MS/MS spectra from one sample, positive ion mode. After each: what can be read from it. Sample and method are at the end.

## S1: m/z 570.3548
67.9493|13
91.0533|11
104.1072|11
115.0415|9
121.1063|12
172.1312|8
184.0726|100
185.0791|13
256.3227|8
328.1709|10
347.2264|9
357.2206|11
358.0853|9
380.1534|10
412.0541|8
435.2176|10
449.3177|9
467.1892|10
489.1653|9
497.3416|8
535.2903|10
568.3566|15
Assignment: The ion is C30H53NO7P+. Class: Glycerophospholipids. RT 6.9 min.
Peak assignments: 497.3416: C28H50O5P+ (loss of C2H3NO2) | 449.3177: C27H46O3P+ | 357.2206: C19H34O4P+ | 104.1072: C5H14NO+ | 91.0533: C7H7+

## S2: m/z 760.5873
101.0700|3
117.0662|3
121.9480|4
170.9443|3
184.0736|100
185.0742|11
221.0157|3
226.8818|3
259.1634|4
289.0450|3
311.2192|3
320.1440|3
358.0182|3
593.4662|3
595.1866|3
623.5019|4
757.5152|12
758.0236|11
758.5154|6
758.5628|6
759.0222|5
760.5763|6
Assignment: PC 34:1, C42H82NO8P, [M+H]+; phosphatidylcholine by its class-specific fragments. RT 9.8 min.

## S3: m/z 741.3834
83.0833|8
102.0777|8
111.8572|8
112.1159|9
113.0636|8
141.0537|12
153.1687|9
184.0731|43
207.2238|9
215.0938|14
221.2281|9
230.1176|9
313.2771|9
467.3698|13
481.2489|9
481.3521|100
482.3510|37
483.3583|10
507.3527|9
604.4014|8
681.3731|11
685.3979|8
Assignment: Formula only (level 4): C41H47F3N8O2, [M+H]+. RT 8.0 min.
Peak assignments: 685.3979: C39H48F3N8+ (loss of C2O2) | 681.3731: C40H47F2N6O2+ (loss of CHFN2) | 313.2771: C17H34FN4+ | 141.0537: C5H7N3O2+•

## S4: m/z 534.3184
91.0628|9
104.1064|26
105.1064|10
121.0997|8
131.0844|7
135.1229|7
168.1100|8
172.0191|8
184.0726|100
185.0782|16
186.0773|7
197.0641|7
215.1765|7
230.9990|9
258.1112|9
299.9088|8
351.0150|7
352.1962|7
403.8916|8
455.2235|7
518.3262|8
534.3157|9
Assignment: The ion is C26H49NO8P+. Class: Glycerophospholipids. RT 5.6 min.
Peak assignments: 534.3157: C26H49NO8P+ precursor | 104.1064: C5H14NO+

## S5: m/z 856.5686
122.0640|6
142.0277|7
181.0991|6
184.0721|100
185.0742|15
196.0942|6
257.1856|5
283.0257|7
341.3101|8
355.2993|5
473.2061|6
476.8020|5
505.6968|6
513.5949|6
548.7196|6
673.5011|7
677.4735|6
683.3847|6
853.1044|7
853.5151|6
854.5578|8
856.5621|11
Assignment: The ion is C46H83NO11P+. Class: Glycerophospholipids. RT 9.3 min.
Peak assignments: 355.2993: C25H39O+ | 181.0991: C7H18O3P+

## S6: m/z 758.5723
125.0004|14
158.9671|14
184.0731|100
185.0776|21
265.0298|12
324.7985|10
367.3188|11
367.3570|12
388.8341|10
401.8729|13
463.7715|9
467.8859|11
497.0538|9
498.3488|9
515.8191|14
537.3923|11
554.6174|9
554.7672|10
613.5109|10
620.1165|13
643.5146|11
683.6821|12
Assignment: Level 3: PC 34:2 | C42H80NO8P | [M+H]+. Sum composition; the individual chains are not resolved. RT 13.3 min.
Peak assignments: 537.3923: C28H58O7P+ | 367.3570: C24H47O2+ | 367.3188: C23H43O3+ | 125.0004: C2H6O4P+

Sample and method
Organism or sample type: Mus musculus
MS platform: maXis
Preparation in this study: Tissue and swab extracts in ethanol-water (9:1) or methanol-water (1:1) with sulfa drug internal standards; reverse phase C18 LC-MS, ESI positive, maXis impact HD QTOF.
Study design: Metabolomes of organs from germ-free and specific pathogen free female mice were profiled to see how the microbiota shapes the chemistry of many body sites. Tissues were extracted with ethanol-water or methanol-water, with blanks and pooled mixes included.
Genotype: specific pathogen free
Method: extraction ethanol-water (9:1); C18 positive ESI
Health: healthy
Sex: female
Extract: ethanol-water (9:1)
Dataset: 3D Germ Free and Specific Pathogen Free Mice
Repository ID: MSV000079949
